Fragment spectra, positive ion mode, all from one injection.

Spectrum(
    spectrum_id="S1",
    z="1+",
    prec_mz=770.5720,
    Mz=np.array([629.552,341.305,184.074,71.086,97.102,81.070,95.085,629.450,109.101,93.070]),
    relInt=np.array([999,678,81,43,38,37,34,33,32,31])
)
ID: Composition C43H81NO8P+; not identified further. Class: Glycerophospholipids. (p = 1.00).
Assigned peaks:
- 71.086 = C5H11+
- 184.074 = C5H15NO4P+
- 341.305 = C21H41O3+
- 629.552 = C41H73O4+

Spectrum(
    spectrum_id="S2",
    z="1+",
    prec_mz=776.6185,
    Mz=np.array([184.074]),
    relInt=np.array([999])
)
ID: Level 3: PC 35:0 | C43H86NO8P | [M+H]+.
Assigned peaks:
- 184.074 = C5H15NO4P+

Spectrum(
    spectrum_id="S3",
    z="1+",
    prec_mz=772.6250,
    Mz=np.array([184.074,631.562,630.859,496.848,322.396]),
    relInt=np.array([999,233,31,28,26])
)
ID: Lipid: PC O-36:2 (C44H86NO7P, [M+H]+). Sum composition; the individual chains are not resolved.
Assigned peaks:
- 184.074 = C5H15NO4P+

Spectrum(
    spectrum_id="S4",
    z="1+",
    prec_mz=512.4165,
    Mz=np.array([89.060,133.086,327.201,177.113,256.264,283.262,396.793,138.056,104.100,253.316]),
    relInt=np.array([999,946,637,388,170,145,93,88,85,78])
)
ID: C26H58NO8+; most likely C26H54O8 as [M+NH4]+. No structure assigned. Class: Organooxygen compounds. (p = 0.93).
Structure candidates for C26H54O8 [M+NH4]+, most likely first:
- Dodecylheptaglycol, CCCCCCCCCCCCOCCOCCOCCOCCOCCOCCOCCO 0.30
- CCCCCCCCCCC(C)OCCOCCOCCOCCOCCOCCOCCO (in silico) 0.05
- other 0.65
Assigned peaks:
- 89.060 = C4H9O2+
- 133.086 = C6H13O3+
- 177.113 = C8H17O4+
- 256.264 = C16H34NO+
- 327.201 = C14H31O8+

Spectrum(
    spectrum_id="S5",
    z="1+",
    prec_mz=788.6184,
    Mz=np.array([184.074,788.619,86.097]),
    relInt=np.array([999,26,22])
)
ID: C44H87NO8P+; most likely C44H86NO8P as [M+H]+. No structure assigned. Class: Glycerophospholipids. (p = 0.95).
Assigned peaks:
- 184.074 = C5H15NO4P+
- 788.619 = precursor

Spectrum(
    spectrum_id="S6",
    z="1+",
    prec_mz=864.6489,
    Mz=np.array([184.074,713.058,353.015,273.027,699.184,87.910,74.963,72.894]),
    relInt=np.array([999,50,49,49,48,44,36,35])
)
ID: Level 3: PC 42:5 | C50H90NO8P | [M+H]+.
Assigned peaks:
- 184.074 = C5H15NO4P+

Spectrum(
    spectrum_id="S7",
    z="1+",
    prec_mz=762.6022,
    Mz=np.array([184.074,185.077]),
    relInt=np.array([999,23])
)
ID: PC 34:0, C42H84NO8P, [M+H]+; phosphatidylcholine by its class-specific fragments.
Assigned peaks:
- 184.074 = C5H15NO4P+

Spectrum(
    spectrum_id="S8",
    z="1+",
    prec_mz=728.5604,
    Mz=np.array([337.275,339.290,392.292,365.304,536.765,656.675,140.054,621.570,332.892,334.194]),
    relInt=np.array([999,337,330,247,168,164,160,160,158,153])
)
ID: Composition C41H79NO7P+; not identified further. Class: Glycerophospholipids. (p = 1.00).
Assigned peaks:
- 337.275 = C21H37O3+
- 339.290 = C21H39O3+
- 365.304 = C23H41O3+
- 392.292 = C20H43NO4P+

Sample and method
Species: Homo sapiens
Instrument: Thermo Q Exactive Orbitrap
Study design: Lipidomics of prostate cancer 22Rv1 cells comparing control with two CRISPR knockouts of THEM6, a gene linked to treatment resistance and lipid homeostasis. Each cell line was extracted in three biological replicates with three technical injections each.
Sample metadata: strain: 22Rv1; extract: butanol-methanol 1:1; material: prostate cancer cells; genotype: THEM6 knockout 2 (CRISPR); condition: 22rv1_T6_KO2
Data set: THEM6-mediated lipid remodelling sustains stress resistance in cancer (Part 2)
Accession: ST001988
